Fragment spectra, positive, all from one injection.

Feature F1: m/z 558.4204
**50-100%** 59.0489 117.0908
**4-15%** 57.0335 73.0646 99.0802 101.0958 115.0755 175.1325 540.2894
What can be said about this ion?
C27H56O10, seen as [M+NH4]+; assigned to PPG (9), CC(O)COC(C)COC(C)COC(C)COC(C)COC(C)COC(C)COC(C)COC(C)CO. Retention time: 14.3 min.
Structure candidates for C27H56O10 [M+NH4]+, most likely first: PPG (9), CC(O)COC(C)COC(C)COC(C)COC(C)COC(C)COC(C)COC(C)COC(C)CO 0.97; something else 0.03

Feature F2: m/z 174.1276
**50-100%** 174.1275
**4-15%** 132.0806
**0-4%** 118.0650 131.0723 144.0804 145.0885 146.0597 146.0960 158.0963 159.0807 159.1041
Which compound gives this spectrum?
2,2,4-Trimethyl-1,2-dihydroquinoline, C12H15N, [M+H]+, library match (level 2). SMILES C1(C)(C)C=C(C)c2ccccc2N1. Retention time: 14.0 min.

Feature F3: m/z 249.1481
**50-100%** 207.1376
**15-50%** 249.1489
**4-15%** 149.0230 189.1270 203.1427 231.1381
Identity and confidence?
The ion is C15H21O3+. Retention time: 13.1 min.

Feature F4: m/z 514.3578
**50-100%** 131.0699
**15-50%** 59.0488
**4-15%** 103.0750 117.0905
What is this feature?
Likely formula C24H48O10 ([M+NH4]+, ion C24H52NO10+). Retention time: 13.1 min.
Structure candidates for C24H48O10 [M+NH4]+, most likely first: CC(O)COC(C)COC(C)COC(C)COC(C)COC(C)COC(C)COC(C)C(=O)O (in silico) 0.16; CC(O)COC(C)COC(C)COC(C)C(=O)OC(C)COC(C)COC(C)COC(C)CO 0.08; CC(O)COC(C)COC(C)COC(C)COC(C)COC(C)COC(C)COCCC(=O)O 0.04; something else 0.72

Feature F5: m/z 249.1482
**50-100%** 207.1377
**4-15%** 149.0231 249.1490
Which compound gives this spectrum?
The ion is C15H21O3+. Retention time: 13.2 min.

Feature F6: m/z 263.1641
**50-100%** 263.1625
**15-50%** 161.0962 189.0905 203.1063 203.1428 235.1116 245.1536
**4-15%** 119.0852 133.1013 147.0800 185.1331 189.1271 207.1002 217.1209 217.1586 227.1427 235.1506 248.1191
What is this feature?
The ion is C16H23O3+. Retention time: 12.8 min.

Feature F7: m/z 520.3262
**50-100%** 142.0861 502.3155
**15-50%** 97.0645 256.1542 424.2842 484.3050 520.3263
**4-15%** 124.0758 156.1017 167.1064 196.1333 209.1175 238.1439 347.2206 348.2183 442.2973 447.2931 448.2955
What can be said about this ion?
The ion is C29H46NO7+. Retention time: 13.7 min.

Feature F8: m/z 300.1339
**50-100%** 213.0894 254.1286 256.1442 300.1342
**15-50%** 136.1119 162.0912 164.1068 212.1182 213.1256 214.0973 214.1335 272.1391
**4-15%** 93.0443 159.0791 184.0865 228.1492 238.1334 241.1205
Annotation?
Likely formula C16H17N3O3 ([M+H]+, ion C16H18N3O3+). Retention time: 14.1 min.

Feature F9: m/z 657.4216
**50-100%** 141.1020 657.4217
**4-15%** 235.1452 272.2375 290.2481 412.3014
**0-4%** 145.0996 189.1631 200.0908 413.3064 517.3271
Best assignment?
No confident match or formula. Retention time: 13.5 min.

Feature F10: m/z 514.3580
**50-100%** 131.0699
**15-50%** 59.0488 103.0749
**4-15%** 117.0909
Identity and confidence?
Likely formula C24H48O10 ([M+NH4]+, ion C24H52NO10+). Retention time: 13.1 min.
Structure candidates for C24H48O10 [M+NH4]+, most likely first: CC(O)COC(C)COC(C)COC(C)COC(C)COC(C)COC(C)COC(C)C(=O)O (in silico) 0.16; CC(O)COC(C)COC(C)COC(C)C(=O)OC(C)COC(C)COC(C)COC(C)CO 0.08; CC(O)COC(C)COC(C)COC(C)COC(C)COC(C)COC(C)COCCC(=O)O 0.04; something else 0.72

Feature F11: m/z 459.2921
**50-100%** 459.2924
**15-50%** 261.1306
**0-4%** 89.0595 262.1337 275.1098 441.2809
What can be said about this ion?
Likely formula C22H44O8 ([M+Na]+, ion C22H44NaO8+). Retention time: 14.3 min.

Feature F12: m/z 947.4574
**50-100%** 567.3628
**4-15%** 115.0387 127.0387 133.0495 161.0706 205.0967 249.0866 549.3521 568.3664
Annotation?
Unassigned. Retention time: 14.5 min.

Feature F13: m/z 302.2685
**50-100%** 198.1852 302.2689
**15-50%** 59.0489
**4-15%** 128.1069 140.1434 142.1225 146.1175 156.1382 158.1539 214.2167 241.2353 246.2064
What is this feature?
The ion is C17H36NO3+. Retention time: 12.9 min.

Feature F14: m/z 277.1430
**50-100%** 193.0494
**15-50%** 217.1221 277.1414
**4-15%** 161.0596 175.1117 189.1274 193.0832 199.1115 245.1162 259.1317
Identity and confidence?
The ion is C16H21O4+. Retention time: 13.9 min.

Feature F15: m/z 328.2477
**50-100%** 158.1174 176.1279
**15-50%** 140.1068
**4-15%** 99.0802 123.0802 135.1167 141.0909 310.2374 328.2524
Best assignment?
C18H33NO4, [M+H]+: C1CCCCCC(=O)NC(CC(C)C)C(O)CC(=O)OC(C)C1 or an isomer (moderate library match). Retention time: 14.5 min.

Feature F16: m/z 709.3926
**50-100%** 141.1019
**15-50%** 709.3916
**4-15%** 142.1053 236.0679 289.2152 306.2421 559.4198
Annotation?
No confident match or formula. Retention time: 13.2 min.

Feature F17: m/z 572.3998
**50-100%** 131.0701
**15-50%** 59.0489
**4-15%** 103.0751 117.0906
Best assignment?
Likely formula C27H54O11 ([M+NH4]+, ion C27H58NO11+). Retention time: 14.4 min.
Structure candidates for C27H54O11 [M+NH4]+, most likely first: CC(O)COC(C)COC(C)COC(C)COC(C)COC(C)COC(C)COC(C)COC(C)C(=O)O (in silico) 0.10; CC(O)COC(C)COC(C)COC(C)C(=O)OC(C)COC(C)COC(C)COC(C)COC(C)CO 0.08; CC(O)COC(C)COC(C)COC(C)COC(C)COC(C)COC(C)COC(C)COCCC(=O)O 0.07; something else 0.75

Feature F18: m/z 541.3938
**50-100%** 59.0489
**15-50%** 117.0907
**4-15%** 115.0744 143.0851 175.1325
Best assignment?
C27H56O10, seen as [M+H]+; assigned to PPG (9), CC(O)COC(C)COC(C)COC(C)COC(C)COC(C)COC(C)COC(C)COC(C)CO. Retention time: 14.2 min.
Structure candidates for C27H56O10 [M+H]+, most likely first: PPG (9), CC(O)COC(C)COC(C)COC(C)COC(C)COC(C)COC(C)COC(C)COC(C)CO 0.92; something else 0.08

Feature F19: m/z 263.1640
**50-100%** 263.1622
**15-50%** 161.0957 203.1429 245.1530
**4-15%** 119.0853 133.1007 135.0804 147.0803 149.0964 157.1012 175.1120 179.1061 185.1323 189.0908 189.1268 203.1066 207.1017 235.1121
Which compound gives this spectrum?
The ion is C16H23O3+. Retention time: 13.0 min.

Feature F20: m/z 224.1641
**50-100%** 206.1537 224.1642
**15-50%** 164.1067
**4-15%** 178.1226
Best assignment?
Likely formula C13H21NO2 ([M+H]+, ion C13H22NO2+). Retention time: 13.0 min.

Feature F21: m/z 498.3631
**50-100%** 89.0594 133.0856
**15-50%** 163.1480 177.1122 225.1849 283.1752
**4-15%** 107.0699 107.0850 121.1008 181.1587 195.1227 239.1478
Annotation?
Likely formula C24H48O9 ([M+NH4]+, ion C24H52NO9+). Retention time: 14.4 min.

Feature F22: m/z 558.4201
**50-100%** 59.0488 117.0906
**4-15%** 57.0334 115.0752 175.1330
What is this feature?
C27H56O10, seen as [M+NH4]+; assigned to PPG (9), CC(O)COC(C)COC(C)COC(C)COC(C)COC(C)COC(C)COC(C)COC(C)CO. Retention time: 14.2 min.
Structure candidates for C27H56O10 [M+NH4]+, most likely first: PPG (9), CC(O)COC(C)COC(C)COC(C)COC(C)COC(C)COC(C)COC(C)COC(C)CO 0.97; something else 0.03

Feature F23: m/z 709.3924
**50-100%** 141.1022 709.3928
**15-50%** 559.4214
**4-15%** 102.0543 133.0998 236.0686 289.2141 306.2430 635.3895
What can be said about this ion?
Unassigned. Retention time: 14.4 min.

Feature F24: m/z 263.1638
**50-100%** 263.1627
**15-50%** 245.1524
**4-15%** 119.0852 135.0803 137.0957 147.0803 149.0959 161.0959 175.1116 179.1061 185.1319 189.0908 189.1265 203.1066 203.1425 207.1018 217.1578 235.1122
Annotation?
The ion is C16H23O3+. Retention time: 13.1 min.

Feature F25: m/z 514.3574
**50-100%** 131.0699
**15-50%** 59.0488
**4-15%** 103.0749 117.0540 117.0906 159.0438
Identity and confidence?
Likely formula C24H48O10 ([M+NH4]+, ion C24H52NO10+). Retention time: 13.0 min.
Structure candidates for C24H48O10 [M+NH4]+, most likely first: CC(O)COC(C)COC(C)COC(C)COC(C)COC(C)COC(C)COC(C)C(=O)O (in silico) 0.16; CC(O)COC(C)COC(C)COC(C)C(=O)OC(C)COC(C)COC(C)COC(C)CO 0.08; CC(O)COC(C)COC(C)COC(C)COC(C)COC(C)COC(C)COCCC(=O)O 0.04; something else 0.72

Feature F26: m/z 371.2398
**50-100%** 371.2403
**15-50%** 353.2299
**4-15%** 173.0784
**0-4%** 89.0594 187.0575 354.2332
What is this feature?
Likely formula C18H36O6 ([M+Na]+, ion C18H36NaO6+). Retention time: 13.9 min.

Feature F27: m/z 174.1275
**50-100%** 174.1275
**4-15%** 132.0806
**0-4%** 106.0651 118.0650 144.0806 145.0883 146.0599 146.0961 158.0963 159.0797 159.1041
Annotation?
Putatively 2,2,4-Trimethyl-1,2-dihydroquinoline (C12H15N, [M+H]+): c1ccc2c(c1)NC(C)(C)C=C2C. Retention time: 13.9 min.

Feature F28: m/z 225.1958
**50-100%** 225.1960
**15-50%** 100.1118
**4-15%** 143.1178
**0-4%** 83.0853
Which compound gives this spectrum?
C13H24N2O, seen as [M+H]+; assigned to Dicyclohexylurea, O=C(NC1CCCCC1)NC1CCCCC1. Retention time: 13.7 min.
Structure candidates for C13H24N2O [M+H]+, most likely first: Dicyclohexylurea, O=C(NC1CCCCC1)NC1CCCCC1 0.98; something else 0.02

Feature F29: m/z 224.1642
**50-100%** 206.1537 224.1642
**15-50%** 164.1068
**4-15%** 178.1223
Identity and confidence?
Likely formula C13H21NO2 ([M+H]+, ion C13H22NO2+). Retention time: 13.0 min.

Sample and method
Source given for the study: environmental samples
Mass spectrometer: Q Exactive
Preparation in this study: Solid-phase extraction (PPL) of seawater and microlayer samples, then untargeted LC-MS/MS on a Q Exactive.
Setting: seaspray mesocosm
Material: dissolved organic matter
Extract: solid-phase extraction (PPL)
Dataset: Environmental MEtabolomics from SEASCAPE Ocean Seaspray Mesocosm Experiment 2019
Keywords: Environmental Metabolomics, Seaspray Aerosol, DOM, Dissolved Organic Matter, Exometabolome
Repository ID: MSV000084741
